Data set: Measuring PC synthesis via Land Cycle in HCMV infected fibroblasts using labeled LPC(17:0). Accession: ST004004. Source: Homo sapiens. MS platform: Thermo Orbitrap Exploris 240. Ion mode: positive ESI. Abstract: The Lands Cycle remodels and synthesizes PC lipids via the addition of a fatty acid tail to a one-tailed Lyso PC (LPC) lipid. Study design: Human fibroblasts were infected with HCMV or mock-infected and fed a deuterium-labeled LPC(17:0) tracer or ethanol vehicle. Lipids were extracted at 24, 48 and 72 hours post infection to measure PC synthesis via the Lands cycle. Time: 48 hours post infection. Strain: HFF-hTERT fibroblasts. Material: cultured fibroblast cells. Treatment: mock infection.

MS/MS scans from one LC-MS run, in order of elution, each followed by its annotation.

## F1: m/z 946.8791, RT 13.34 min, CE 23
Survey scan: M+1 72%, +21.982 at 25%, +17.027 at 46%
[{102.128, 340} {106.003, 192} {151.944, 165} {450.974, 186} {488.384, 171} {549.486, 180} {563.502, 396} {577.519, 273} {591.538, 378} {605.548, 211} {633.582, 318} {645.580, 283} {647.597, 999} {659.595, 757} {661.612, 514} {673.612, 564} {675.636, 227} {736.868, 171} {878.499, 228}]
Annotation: The ion is C60H116NO6+. Class: Glycerolipids.
Peaks:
  673.612: C44H81O4+
  661.612: C43H81O4+
  659.595: C43H79O4+
  647.597: C42H79O4+
  645.580: C42H77O4+
  633.582: C41H77O4+
  577.519: C37H69O4+
  563.502: C36H67O4+
  549.486: C35H65O4+
  488.384: C31H52O4+•

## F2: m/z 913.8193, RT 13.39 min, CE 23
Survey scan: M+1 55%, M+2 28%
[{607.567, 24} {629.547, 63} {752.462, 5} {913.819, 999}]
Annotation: The ion is C57H110NaO6+. Class: Glycerolipids.
Peaks:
  913.819: C57H110NaO6+ (precursor)
  629.547: C39H74NaO4+
  607.567: C39H75O4+

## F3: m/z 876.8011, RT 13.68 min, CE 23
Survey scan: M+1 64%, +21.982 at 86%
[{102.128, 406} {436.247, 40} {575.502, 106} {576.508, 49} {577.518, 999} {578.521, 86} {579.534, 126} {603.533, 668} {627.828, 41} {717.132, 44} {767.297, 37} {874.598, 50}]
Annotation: The ion is C55H106NO6+. Class: Glycerolipids.
Peaks:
  603.533: C39H71O4+
  579.534: C37H71O4+
  577.518: C37H69O4+
  575.502: C37H67O4+

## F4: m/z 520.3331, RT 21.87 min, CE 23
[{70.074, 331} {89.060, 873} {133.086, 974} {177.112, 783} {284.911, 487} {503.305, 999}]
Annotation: [M+NH4]+ of C22H46O12: undecaethylene glycol, OCCOCCOCCOCCOCCOCCOCCOCCOCCOCCOCCO, or an isomer much like it. Class: Organooxygen compounds.
Peaks:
  503.305: C22H47O12+
  177.112: C8H17O4+
  133.086: C6H13O3+
  89.060: C4H9O2+
Candidates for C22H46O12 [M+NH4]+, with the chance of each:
  45% undecaethylene glycol, OCCOCCOCCOCCOCCOCCOCCOCCOCCOCCOCCO
  55% other

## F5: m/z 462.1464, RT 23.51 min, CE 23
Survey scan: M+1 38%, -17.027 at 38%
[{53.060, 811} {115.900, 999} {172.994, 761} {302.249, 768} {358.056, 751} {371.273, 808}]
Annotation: Unassigned.

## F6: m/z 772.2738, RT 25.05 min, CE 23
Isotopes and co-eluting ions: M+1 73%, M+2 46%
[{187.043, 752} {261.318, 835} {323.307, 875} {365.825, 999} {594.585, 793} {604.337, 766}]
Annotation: Not annotated.

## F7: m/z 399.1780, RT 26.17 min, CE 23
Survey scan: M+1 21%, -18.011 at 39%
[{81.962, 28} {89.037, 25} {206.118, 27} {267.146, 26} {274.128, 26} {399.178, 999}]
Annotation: No annotation.

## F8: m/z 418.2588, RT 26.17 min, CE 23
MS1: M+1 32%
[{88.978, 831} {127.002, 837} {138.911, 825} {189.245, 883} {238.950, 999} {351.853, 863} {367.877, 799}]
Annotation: No confident match or formula.

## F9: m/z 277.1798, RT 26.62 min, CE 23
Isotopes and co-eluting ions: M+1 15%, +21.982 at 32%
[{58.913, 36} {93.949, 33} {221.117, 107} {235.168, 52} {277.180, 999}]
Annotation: The ion is C17H25O3+.
Peaks:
  277.180: C17H25O3+ (precursor)
  235.168: C15H23O2+
  221.117: C13H17O3+

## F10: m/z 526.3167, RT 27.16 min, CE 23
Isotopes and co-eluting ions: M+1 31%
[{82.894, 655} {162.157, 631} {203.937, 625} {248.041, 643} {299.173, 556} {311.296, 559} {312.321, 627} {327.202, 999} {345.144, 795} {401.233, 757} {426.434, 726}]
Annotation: Unknown.

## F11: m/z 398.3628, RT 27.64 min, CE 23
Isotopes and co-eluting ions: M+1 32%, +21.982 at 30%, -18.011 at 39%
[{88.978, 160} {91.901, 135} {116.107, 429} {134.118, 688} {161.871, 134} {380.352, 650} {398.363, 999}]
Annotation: C24H48NO3+; most likely C24H47NO3 as [M+H]+. No structure assigned. Class: Fatty Acyls.
Peaks:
  398.363: C24H48NO3+ (precursor)
  380.352: C24H46NO2+
  134.118: C6H16NO2+
  116.107: C6H14NO+
